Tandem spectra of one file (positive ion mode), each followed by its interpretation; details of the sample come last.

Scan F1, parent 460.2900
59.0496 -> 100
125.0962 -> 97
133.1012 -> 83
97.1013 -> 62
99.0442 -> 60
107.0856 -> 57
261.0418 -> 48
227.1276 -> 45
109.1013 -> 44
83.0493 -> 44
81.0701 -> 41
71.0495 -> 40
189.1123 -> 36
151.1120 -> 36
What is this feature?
C23H42NO8+; most likely C23H38O8 as [M+NH4]+. No structure assigned. Observed at 229 s.
Fragment ions: 59.0496 = C3H7O+; 71.0495 = C4H7O+; 81.0701 = C6H9+; 83.0493 = C5H7O+; 97.1013 = C7H13+; 99.0442 = C5H7O2+; 107.0856 = C8H11+; 109.1013 = C8H13+; 151.1120 = C10H15O+; 189.1123 = C9H17O4+; 227.1276 = C12H19O4+

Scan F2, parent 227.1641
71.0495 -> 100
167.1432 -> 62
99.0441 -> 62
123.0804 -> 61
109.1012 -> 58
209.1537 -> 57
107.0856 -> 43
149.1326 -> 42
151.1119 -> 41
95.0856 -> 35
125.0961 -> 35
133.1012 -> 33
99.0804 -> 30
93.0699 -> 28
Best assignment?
C13H23O3+; most likely C13H22O3 as [M+H]+. No structure assigned. Observed at 229 s.
Fragment ions: 71.0495 = C4H7O+ (loss of C9H16O2); 93.0699 = C7H9+ (loss of C6H14O3); 95.0856 = C7H11+ (loss of C6H12O3); 99.0441 = C5H7O2+ (loss of C8H16O); 99.0804 = C6H11O+ (loss of C7H12O2); 107.0856 = C8H11+ (loss of C5H12O3); 109.1012 = C8H13+ (loss of C5H10O3); 149.1326 = C11H17+ (loss of C2H6O3); 151.1119 = C10H15O+ (loss of C3H8O2); 167.1432 = C11H19O+ (loss of C2H4O2); 209.1537 = C13H21O2+ (loss of H2O)
Structure candidates for C13H22O3 [M+H]+, most likely first: 6,6-dimethyl-2,5,10-undecanetrione, CC(=O)CCCC(C)(C)C(=O)CCC(C)=O: 18%; something else: 82%

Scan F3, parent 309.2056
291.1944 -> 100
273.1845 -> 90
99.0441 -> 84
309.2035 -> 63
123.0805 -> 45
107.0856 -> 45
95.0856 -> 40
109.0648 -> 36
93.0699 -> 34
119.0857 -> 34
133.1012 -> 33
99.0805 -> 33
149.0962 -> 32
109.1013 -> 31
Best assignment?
Not annotated. Observed at 230 s.

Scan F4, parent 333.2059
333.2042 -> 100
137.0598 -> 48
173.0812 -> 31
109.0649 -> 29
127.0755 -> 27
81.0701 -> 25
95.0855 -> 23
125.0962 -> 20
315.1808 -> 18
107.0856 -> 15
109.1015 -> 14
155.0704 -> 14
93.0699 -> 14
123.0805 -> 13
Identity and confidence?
Ion formula C20H29O4+; adduct and structure open. Observed at 232 s.
Fragment ions: 81.0701 = C6H9+; 93.0699 = C7H9+; 95.0855 = C7H11+; 107.0856 = C8H11+; 109.0649 = C7H9O+; 109.1015 = C8H13+; 127.0755 = C7H11O2+; 137.0598 = C8H9O2+ (loss of C12H20O2); 155.0704 = C8H11O3+ (loss of C12H18O); 173.0812 = C8H13O4+ (loss of C12H16); 333.2042 = C20H29O4+ precursor

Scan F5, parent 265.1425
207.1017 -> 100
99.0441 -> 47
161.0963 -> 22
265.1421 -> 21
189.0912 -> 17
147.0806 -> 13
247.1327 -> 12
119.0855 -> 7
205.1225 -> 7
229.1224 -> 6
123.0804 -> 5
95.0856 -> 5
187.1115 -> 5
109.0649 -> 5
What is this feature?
Ion formula C15H21O4+; adduct and structure open. Observed at 234 s.
Fragment ions: 95.0856 = C7H11+ (loss of C8H10O4); 99.0441 = C5H7O2+ (loss of C10H14O2); 109.0649 = C7H9O+ (loss of C8H12O3); 119.0855 = C9H11+ (loss of C6H10O4); 147.0806 = C10H11O+ (loss of C5H10O3); 161.0963 = C11H13O+ (loss of C4H8O3); 187.1115 = C13H15O+ (loss of C2H6O3); 189.0912 = C12H13O2+ (loss of C3H8O2); 205.1225 = C13H17O2+ (loss of C2H4O2); 207.1017 = C12H15O3+ (loss of C3H6O); 229.1224 = C15H17O2+ (loss of 2 H2O); 247.1327 = C15H19O3+ (loss of H2O); 265.1421 = C15H21O4+ precursor

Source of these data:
Organism or sample type: Homo sapiens
Mass spectrometer: Q Exactive
Study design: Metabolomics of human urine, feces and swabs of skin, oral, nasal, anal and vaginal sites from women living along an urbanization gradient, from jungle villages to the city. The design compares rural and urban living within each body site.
Sample: clinical group: healthy; material: vagina; method: C18 positive ESI, Q Exactive; extract: ethanol-water (9:1)
Project: Amerindians UrbanizationGradient
Accession: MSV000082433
